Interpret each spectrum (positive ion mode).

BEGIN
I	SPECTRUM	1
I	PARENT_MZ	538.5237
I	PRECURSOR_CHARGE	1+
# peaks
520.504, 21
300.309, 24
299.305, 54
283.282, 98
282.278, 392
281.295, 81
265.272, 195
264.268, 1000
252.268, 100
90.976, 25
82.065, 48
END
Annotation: Cer 18:1;O2/16:0, C34H67NO3, [M+H]+ (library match). Eluted at 422 s.
Annotated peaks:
- m/z 252.268 C17H34N+
- m/z 264.268 C18H34N+
- m/z 282.278 C18H36NO+

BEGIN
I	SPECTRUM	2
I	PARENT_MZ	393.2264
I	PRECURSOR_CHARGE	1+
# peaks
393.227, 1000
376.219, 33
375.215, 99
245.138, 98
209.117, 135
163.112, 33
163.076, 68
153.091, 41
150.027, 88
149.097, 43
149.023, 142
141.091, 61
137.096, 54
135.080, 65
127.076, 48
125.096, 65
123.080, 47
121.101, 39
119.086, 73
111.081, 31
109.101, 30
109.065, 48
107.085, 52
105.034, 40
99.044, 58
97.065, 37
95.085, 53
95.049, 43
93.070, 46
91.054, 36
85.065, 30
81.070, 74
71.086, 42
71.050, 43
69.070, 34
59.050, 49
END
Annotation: Composition C22H33O6+; not identified further. (p = 0.99). Eluted at 162 s.
Annotated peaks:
- m/z 59.050 C3H7O+
- m/z 69.070 C5H9+
- m/z 71.050 C4H7O+
- m/z 71.086 C5H11+
- m/z 81.070 C6H9+
- m/z 85.065 C5H9O+
- m/z 91.054 C7H7+
- m/z 93.070 C7H9+
- m/z 95.049 C6H7O+
- m/z 95.085 C7H11+
- m/z 97.065 C6H9O+
- m/z 99.044 C5H7O2+
- m/z 105.034 C7H5O+
- m/z 107.085 C8H11+
- m/z 109.065 C7H9O+
- m/z 109.101 C8H13+
- m/z 111.081 C7H11O+
- m/z 119.086 C9H11+
- m/z 121.101 C9H13+
- m/z 123.080 C8H11O+
- m/z 125.096 C8H13O+
- m/z 127.076 C7H11O2+
- m/z 135.080 C9H11O+
- m/z 137.096 C9H13O+
- m/z 141.091 C8H13O2+
- m/z 149.023 C8H5O3+
- m/z 149.097 C10H13O+
- m/z 153.091 C9H13O2+
- m/z 163.076 C10H11O2+
- m/z 163.112 C11H15O+
- m/z 209.117 C12H17O3+ (loss of C10H16O3)
- m/z 245.138 C12H21O5+ (loss of C10H12O)
- m/z 375.215 C22H31O5+ (loss of H2O)
- m/z 393.227 precursor

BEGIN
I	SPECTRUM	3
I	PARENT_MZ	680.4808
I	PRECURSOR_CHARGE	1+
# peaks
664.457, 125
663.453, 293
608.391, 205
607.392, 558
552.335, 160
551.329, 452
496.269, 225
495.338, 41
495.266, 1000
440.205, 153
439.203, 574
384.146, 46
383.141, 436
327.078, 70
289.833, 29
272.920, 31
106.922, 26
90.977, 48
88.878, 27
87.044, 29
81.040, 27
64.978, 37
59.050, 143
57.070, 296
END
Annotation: Composition C42H67NO4P+; not identified further. (p = 0.94). Eluted at 431 s.
Annotated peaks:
- m/z 57.070 C4H9+
- m/z 59.050 C3H7O+
- m/z 327.078 C18H16O4P+
- m/z 383.141 C22H24O4P+
- m/z 439.203 C26H32O4P+
- m/z 495.266 C30H40O4P+ (loss of C12H27N)
- m/z 551.329 C34H48O4P+ (loss of C8H19N)
- m/z 607.392 C38H56O4P+ (loss of C4H11N)
- m/z 608.391 C37H55NO4P+ (loss of C5H12)
- m/z 663.453 C42H64O4P+ (loss of NH3)

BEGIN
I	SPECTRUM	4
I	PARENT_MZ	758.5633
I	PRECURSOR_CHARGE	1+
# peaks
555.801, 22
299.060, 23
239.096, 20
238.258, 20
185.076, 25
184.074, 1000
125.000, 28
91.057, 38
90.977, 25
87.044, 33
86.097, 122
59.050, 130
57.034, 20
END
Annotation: Lipid PC 34:2 (C42H80NO8P, [M+H]+), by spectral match. Sum composition; the individual chains are not resolved. Eluted at 439 s.
Annotated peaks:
- m/z 86.097 C5H12N+
- m/z 125.000 C2H6O4P+
- m/z 184.074 C5H15NO4P+

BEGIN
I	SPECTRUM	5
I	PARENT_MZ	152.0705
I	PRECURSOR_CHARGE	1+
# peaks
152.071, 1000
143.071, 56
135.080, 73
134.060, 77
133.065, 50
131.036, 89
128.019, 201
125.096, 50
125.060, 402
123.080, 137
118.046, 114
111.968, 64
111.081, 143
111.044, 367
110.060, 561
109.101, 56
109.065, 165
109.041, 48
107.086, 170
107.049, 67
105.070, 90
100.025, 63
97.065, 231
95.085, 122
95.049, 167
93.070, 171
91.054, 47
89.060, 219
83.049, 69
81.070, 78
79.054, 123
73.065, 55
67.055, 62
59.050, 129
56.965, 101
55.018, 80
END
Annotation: Composition C8H10NO2+; not identified further. (p = 1.00). Eluted at 55 s.
Annotated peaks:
- m/z 55.018 C3H3O+ (loss of C5H7NO)
- m/z 59.050 C3H7O+ (loss of C5H3NO)
- m/z 67.055 C5H7+ (loss of C3H3NO2)
- m/z 79.054 C6H7+ (loss of C2H3NO2)
- m/z 81.070 C6H9+ (loss of C2HNO2)
- m/z 83.049 C5H7O+ (loss of C3H3NO)
- m/z 91.054 C7H7+ (loss of CH3NO2)
- m/z 93.070 C7H9+ (loss of CHNO2)
- m/z 95.049 C6H7O+ (loss of C2H3NO)
- m/z 97.065 C6H9O+ (loss of C2HNO)
- m/z 107.049 C7H7O+ (loss of CH3NO)
- m/z 109.065 C7H9O+ (loss of HNCO)
- m/z 110.060 C6H8NO+ (loss of C2H2O)
- m/z 111.044 C6H7O2+ (loss of C2H3N)
- m/z 125.060 C7H9O2+ (loss of HCN)
- m/z 134.060 C8H8NO+ (loss of H2O)
- m/z 152.071 precursor

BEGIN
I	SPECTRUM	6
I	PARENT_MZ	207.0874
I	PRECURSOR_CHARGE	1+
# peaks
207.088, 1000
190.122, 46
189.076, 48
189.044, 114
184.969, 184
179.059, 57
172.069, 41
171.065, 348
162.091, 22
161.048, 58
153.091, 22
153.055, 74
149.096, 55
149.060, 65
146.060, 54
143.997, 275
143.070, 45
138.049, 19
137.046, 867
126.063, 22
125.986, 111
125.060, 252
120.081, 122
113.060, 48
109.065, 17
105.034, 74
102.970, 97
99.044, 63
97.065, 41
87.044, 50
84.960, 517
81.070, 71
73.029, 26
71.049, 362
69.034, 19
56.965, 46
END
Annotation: C9H11N4O2+; most likely C9H10N4O2 as [M+H]+. No structure assigned. (p = 0.93). Eluted at 33 s.
Annotated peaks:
- m/z 71.049 C4H7O+ (loss of C5H4N4O)
- m/z 81.070 C6H9+ (loss of C3H2N4O2)
- m/z 87.044 C4H7O2+ (loss of C5H4N4)
- m/z 97.065 C6H9O+ (loss of C3H2N4O)
- m/z 99.044 C5H7O2+ (loss of C4H4N4)
- m/z 105.034 C7H5O+ (loss of C2H6N4O)
- m/z 113.060 C6H9O2+ (loss of C3H2N4)
- m/z 120.081 C8H10N+ (loss of CHN3O2)
- m/z 125.060 C7H9O2+ (loss of C2H2N4)
- m/z 137.046 C5H5N4O+ (loss of C4H6O)
- m/z 171.065 C9H7N4+ (loss of 2 H2O)
- m/z 189.076 C9H9N4O+ (loss of H2O)
- m/z 207.088 precursor

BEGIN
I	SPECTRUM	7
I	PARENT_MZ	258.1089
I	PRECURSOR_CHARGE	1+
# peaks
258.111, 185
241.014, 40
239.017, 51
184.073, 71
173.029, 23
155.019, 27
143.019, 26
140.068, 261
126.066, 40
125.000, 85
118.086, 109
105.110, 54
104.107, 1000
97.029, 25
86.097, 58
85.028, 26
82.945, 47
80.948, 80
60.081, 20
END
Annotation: Composition C8H21NO6P+; not identified further. (p = 1.00). Eluted at 19 s.
Annotated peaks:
- m/z 86.097 C5H12N+ (loss of C3H9O6P)
- m/z 104.107 C5H14NO+ (loss of C3H7O5P)
- m/z 118.086 C5H12NO2+ (loss of C3H9O4P)
- m/z 125.000 C2H6O4P+ (loss of C6H15NO2)
- m/z 184.073 C5H15NO4P+ (loss of C3H6O2)
- m/z 258.111 precursor

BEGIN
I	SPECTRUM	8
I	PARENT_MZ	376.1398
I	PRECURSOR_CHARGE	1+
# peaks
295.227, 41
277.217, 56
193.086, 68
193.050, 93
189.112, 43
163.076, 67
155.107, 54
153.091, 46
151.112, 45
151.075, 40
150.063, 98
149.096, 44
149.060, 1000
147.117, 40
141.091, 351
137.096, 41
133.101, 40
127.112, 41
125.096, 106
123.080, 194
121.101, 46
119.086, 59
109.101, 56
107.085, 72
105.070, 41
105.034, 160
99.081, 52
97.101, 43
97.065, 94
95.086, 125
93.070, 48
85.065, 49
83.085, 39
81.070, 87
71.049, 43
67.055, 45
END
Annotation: C19H22NO7+; most likely C19H18O7 as [M+NH4]+. No structure assigned. (p = 0.99). Eluted at 196 s.
Annotated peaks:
- m/z 67.055 C5H7+
- m/z 71.049 C4H7O+
- m/z 81.070 C6H9+
- m/z 85.065 C5H9O+
- m/z 93.070 C7H9+
- m/z 95.086 C7H11+
- m/z 97.065 C6H9O+
- m/z 97.101 C7H13+
- m/z 99.081 C6H11O+
- m/z 105.034 C7H5O+
- m/z 105.070 C8H9+
- m/z 107.085 C8H11+
- m/z 109.101 C8H13+
- m/z 119.086 C9H11+
- m/z 121.101 C9H13+
- m/z 123.080 C8H11O+
- m/z 125.096 C8H13O+
- m/z 127.112 C8H15O+
- m/z 133.101 C10H13+
- m/z 137.096 C9H13O+
- m/z 141.091 C8H13O2+
- m/z 147.117 C11H15+
- m/z 149.060 C9H9O2+
- m/z 149.096 C10H13O+
- m/z 151.075 C9H11O2+
- m/z 151.112 C10H15O+
- m/z 153.091 C9H13O2+
- m/z 155.107 C9H15O2+
- m/z 163.076 C10H11O2+
- m/z 189.112 C9H17O4+ (loss of C10H5NO3)
- m/z 193.050 C10H9O4+ (loss of C9H13NO3)
- m/z 193.086 C11H13O3+ (loss of C8H9NO4)

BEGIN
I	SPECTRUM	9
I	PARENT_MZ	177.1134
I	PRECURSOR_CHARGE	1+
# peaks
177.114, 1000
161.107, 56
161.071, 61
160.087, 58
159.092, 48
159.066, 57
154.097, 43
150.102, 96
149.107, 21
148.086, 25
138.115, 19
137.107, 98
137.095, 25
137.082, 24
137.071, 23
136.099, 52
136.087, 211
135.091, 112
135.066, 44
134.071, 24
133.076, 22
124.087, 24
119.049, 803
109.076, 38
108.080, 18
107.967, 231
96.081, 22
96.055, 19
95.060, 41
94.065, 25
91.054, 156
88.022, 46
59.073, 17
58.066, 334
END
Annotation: Composition C9H13N4+; not identified further. (p = 0.98). Eluted at 423 s.
Annotated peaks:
- m/z 58.066 C3H8N+ (loss of C6H5N3)
- m/z 91.054 C7H7+ (loss of C2H6N4)
- m/z 95.060 C5H7N2+ (loss of C4H6N2)
- m/z 109.076 C6H9N2+ (loss of C3H4N2)
- m/z 135.066 C6H7N4+ (loss of C3H6)
- m/z 135.091 C8H11N2+ (loss of CH2N2)
- m/z 136.087 C7H10N3+ (loss of C2H3N)
- m/z 137.107 C8H13N2+ (loss of CN2)
- m/z 150.102 C8H12N3+ (loss of HCN)
- m/z 160.087 C9H10N3+ (loss of NH3)
- m/z 177.114 precursor

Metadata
Sample origin: Homo sapiens
Acquired on: Q Exactive
Sample: time: day 5; extract: ethanol-water (9:1); material: oral cavity swab; method: C18 reverse phase, positive ESI, Q Exactive
